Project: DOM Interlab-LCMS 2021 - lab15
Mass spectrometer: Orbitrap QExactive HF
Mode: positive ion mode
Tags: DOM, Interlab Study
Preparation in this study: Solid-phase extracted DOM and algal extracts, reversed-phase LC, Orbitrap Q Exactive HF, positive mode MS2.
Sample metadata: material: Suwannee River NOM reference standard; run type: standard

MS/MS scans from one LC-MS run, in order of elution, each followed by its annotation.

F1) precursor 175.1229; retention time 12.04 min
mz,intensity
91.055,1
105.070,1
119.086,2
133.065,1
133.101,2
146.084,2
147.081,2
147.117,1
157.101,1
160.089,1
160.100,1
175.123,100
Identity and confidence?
Ion C11H15N2+, likely [M+H]+ of C11H14N2; structure open. Estimated probability 0.85.
Ranked candidates: methyl-[2-(2-methylphenyl)ethyl]cyanamide, Cc1ccccc1CCN(C)C#N as [M+H]+ (0.05) | tocainide, Cc1cccc(C)c1NC(=O)C(C)N as [M+H-H2O]+ (0.03) | N'-[(2,6-dimethylphenyl)methyl]-N-methylmethanediimine, CN=C=NCc1c(C)cccc1C as [M+H]+ (0.03) | not listed (0.89)
Peaks: m/z 175.123 C11H15N2+ precursor | m/z 160.100 C10H12N2+• | m/z 146.084 C9H10N2+• | m/z 133.101 C10H13+ (loss of CH2N2) | m/z 119.086 C9H11+ (loss of C2H4N2) | m/z 105.070 C8H9+ (loss of C3H6N2) | m/z 91.055 C7H7+ (loss of C4H8N2)

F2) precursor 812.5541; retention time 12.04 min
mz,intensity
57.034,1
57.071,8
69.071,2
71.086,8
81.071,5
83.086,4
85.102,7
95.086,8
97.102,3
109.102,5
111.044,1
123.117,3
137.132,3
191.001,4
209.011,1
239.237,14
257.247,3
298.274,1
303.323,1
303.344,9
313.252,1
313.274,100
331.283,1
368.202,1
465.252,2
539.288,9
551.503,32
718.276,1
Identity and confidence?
Head-group and chain ions give sulfoquinovosyldiacylglycerol: SQDG 16:0_16:0, C41H78O12S, [M+NH4]+. Branching and the place of the chain on the backbone are not determined.
Peaks: m/z 109.102 C8H13+ | m/z 95.086 C7H11+ | m/z 85.102 C6H13+ | m/z 81.071 C6H9+ | m/z 71.086 C5H11+ | m/z 57.071 C4H9+

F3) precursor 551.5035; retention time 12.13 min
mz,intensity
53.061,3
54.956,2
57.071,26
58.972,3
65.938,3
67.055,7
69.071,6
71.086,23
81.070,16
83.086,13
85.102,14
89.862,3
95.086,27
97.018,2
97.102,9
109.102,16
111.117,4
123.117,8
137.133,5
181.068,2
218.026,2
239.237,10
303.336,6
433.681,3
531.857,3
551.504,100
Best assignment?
Composition C35H67O4+; not identified further. Estimated probability 1.00.
Peaks: m/z 551.504 C35H67O4+ precursor | m/z 239.237 C16H31O+ | m/z 137.133 C10H17+ | m/z 123.117 C9H15+ | m/z 111.117 C8H15+ | m/z 109.102 C8H13+ | m/z 97.102 C7H13+ | m/z 95.086 C7H11+ | m/z 85.102 C6H13+ | m/z 83.086 C6H11+ | m/z 81.070 C6H9+ | m/z 71.086 C5H11+ | m/z 69.071 C5H9+ | m/z 67.055 C5H7+ | m/z 57.071 C4H9+

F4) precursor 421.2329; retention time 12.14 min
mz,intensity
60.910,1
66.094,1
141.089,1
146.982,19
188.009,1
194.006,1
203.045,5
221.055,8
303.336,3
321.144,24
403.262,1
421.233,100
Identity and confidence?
Ion C18H39NaO7P+, likely [M+Na]+ of C18H39O7P; structure open. Estimated probability 1.00.
Ranked candidates for C18H39O7P [M+Na]+: Tri(butoxyethyl)phosphate, CCCCOCCOP(=O)(OCCOCCCC)OCCOCCCC (0.17) | not listed (0.83)
Peaks: m/z 421.233 C18H39NaO7P+ precursor | m/z 321.144 C12H27NaO6P+ | m/z 221.055 C6H15NaO5P+ | m/z 203.045 C6H13NaO4P+ | m/z 146.982 C2H5NaO4P+ | m/z 141.089 C6H14NaO2+

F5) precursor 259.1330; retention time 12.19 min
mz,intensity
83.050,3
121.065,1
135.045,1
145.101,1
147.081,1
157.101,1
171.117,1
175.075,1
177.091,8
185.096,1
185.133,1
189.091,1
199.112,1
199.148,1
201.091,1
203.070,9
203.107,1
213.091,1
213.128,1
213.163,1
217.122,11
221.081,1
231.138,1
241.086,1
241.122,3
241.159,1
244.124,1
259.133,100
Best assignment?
Composition C16H19O3+; not identified further. Estimated probability 1.00.
Peaks: m/z 259.133 C16H19O3+ precursor | m/z 241.122 C16H17O2+ (loss of H2O) | m/z 231.138 C15H19O2+ (loss of CO) | m/z 217.122 C14H17O2+ (loss of C2H2O) | m/z 213.128 C15H17O+ (loss of CH2O2) | m/z 213.091 C14H13O2+ (loss of C2H6O) | m/z 203.107 C13H15O2+ (loss of C3H4O) | m/z 203.070 C12H11O3+ (loss of C4H8) | m/z 201.091 C13H13O2+ (loss of C3H6O) | m/z 199.112 C14H15O+ (loss of C2H4O2) | m/z 189.091 C12H13O2+ (loss of C4H6O) | m/z 185.133 C14H17+ (loss of C2H2O3) | m/z 177.091 C11H13O2+ (loss of C5H6O) | m/z 175.075 C11H11O2+ (loss of C5H8O) | m/z 171.117 C13H15+ (loss of C3H4O3) | m/z 157.101 C12H13+ | m/z 147.081 C10H11O+ | m/z 145.101 C11H13+ | m/z 135.045 C8H7O2+ | m/z 121.065 C8H9O+ | m/z 83.050 C5H7O+
